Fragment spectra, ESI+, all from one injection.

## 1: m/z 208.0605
above 50% of base peak: m/z 162.0552 [C9H8NO2+ loss of CH2O2]
5-20%: m/z 101.0599 108.0809 [C7H10N+ loss of C3O4] 163.0586
below 5%: m/z 55.0548 [C4H7+ loss of C6H3NO4] 87.0442 122.0965 190.0502 [C10H8NO3+ loss of H2O]
Assignment: Likely formula C10H9NO4 ([M+H]+, ion C10H10NO4+). (p = 0.96). RT 37 s.
Structure candidates for C10H9NO4 [M+H]+, most likely first: 4% 2-(5,6-dihydroxy-1H-indol-3-yl)acetic acid, O=C(O)Cc1c[nH]c2cc(O)c(O)cc12; 3% JS-1, O=C(O)C1Cc2cc(O)c(O)cc2C=N1; 3% 6,7-dihydro-5H-[1,3]dioxolo[4,5-f]indole-6-carboxylic acid, O=C(O)C1Cc2cc3c(cc2N1)OCO3; 90% other

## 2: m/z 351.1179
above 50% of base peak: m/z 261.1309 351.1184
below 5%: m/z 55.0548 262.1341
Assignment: Not annotated. RT 38 s.

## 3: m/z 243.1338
above 50% of base peak: m/z 84.0446 [C4H6NO+ loss of C7H13NO3] 86.0966 [C5H12N+ loss of C6H7NO4] 132.1021 [C6H14NO2+ loss of C5H5NO2] 197.1287 [C10H17N2O2+ loss of CH2O2]
5-20%: m/z 129.0658 [C5H9N2O2+ loss of C6H10O2] 141.0656 243.1337 [C11H19N2O4+ precursor]
below 5%: m/z 225.1235 [C11H17N2O3+ loss of H2O]
Assignment: Level 3: related to the [M+H]+ ion of Pyroglutamylvaline, CC(C)C(NC(=O)C1CCC(=O)N1)C(=O)O, with +CH2 (+14.0157 Da). Likely C11H18N2O4, observed as [M+H]+. Reads as one more CH2 (methylated form or homolog). The link is tentative. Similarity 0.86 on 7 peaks. RT 40 s.

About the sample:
Source: Homo sapiens
Mass spectrometer: Q Exactive
Preparation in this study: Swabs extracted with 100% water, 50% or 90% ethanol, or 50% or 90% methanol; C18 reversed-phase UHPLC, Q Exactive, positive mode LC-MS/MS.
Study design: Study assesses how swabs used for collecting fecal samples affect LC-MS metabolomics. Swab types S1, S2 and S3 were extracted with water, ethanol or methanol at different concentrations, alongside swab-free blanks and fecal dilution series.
Swab type: S1
Material: feces
Extract: 100% water
Method: C18 RP-UHPLC Q Exactive positive
Dataset: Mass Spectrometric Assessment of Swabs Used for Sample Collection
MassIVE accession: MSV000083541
